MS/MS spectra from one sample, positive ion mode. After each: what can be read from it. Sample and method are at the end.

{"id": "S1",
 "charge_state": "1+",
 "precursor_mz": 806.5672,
 "peakList": [[56.050, 4, "C3H6N+"], [60.081, 10, "C3H10N+"], [71.073, 15], [86.097, 38, "C5H12N+"], [98.985, 15, "H4O4P+"], [125.000, 22, "C2H6O4P+"], [184.073, 100, "C5H15NO4P+"], [302.933, 6], [302.977, 5], [806.568, 63, "precursor"]]}
Annotation: [M+H]+ of PC 38:6, C46H80NO8P (rule-based lipid annotation). Only the total of carbons and double bonds is known. Retention time: 173 s.

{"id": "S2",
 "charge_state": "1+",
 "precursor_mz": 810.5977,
 "peakList": [[56.050, 4, "C3H6N+"], [60.081, 12, "C3H10N+"], [62.079, 6], [69.891, 7], [71.074, 18], [86.097, 52, "C5H12N+"], [98.985, 18, "H4O4P+"], [125.000, 28, "C2H6O4P+"], [184.073, 100, "C5H15NO4P+"], [187.124, 6], [302.956, 25], [353.827, 6], [479.079, 6], [693.127, 6], [810.599, 66, "precursor"]]}
Annotation: Lipid: PC 38:4 (C46H84NO8P, [M+H]+). Retention time: 172 s.

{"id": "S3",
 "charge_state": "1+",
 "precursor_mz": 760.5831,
 "peakList": [[56.050, 6, "C3H6N+"], [59.935, 5], [60.082, 9, "C3H10N+"], [69.892, 6], [71.073, 17], [81.871, 4], [86.097, 42, "C5H12N+"], [98.984, 15, "H4O4P+"], [100.955, 4], [125.000, 22, "C2H6O4P+"], [184.073, 100, "C5H15NO4P+"], [199.807, 4], [234.176, 4], [242.988, 4], [302.972, 8], [323.207, 4], [353.819, 5], [496.707, 4], [532.925, 4], [654.322, 5], [760.584, 57, "precursor"]]}
Annotation: PC 34:1, C42H82NO8P, [M+H]+; phosphatidylcholine by its class-specific fragments. Retention time: 167 s.

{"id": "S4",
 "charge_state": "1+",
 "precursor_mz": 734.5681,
 "peakList": [[58.928, 10], [59.052, 8], [60.081, 9, "C3H10N+"], [71.073, 16], [86.097, 33, "C5H12N+"], [95.931, 8], [98.985, 8, "H4O4P+"], [112.131, 7], [118.953, 8, "C2O4P+"], [125.000, 21, "C2H6O4P+"], [133.917, 8], [133.989, 11], [166.148, 8], [184.073, 100, "C5H15NO4P+"], [302.933, 25], [302.978, 25], [383.966, 9], [399.949, 9], [462.148, 10], [694.201, 10], [734.566, 47, "precursor"]]}
Annotation: Lipid: PC 32:0 (C40H80NO8P, [M+H]+). Retention time: 170 s.

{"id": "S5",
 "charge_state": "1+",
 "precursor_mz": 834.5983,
 "peakList": [[56.050, 4, "C3H6N+"], [60.081, 9, "C3H10N+"], [71.073, 18], [86.097, 40, "C5H12N+"], [98.984, 16, "H4O4P+"], [104.107, 4], [125.000, 21, "C2H6O4P+"], [184.073, 100, "C5H15NO4P+"], [302.934, 4], [302.976, 6], [694.029, 5], [834.600, 52, "precursor"]]}
Annotation: Level 3: PC 40:6 | C48H84NO8P | [M+H]+. Only the total of carbons and double bonds is known. Retention time: 166 s.

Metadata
Sample origin: Mus musculus
Instrument: Thermo Q Exactive Orbitrap
Strain: C57BL/6J
Dose: 0.6 ug/g body weight
Material: retina
Health: oxygen-induced retinopathy
Treatment: L-serine
Time: postnatal day 17
Dataset: Exogenous L-serine supply protects against retinopathy of prematurity in a murine model
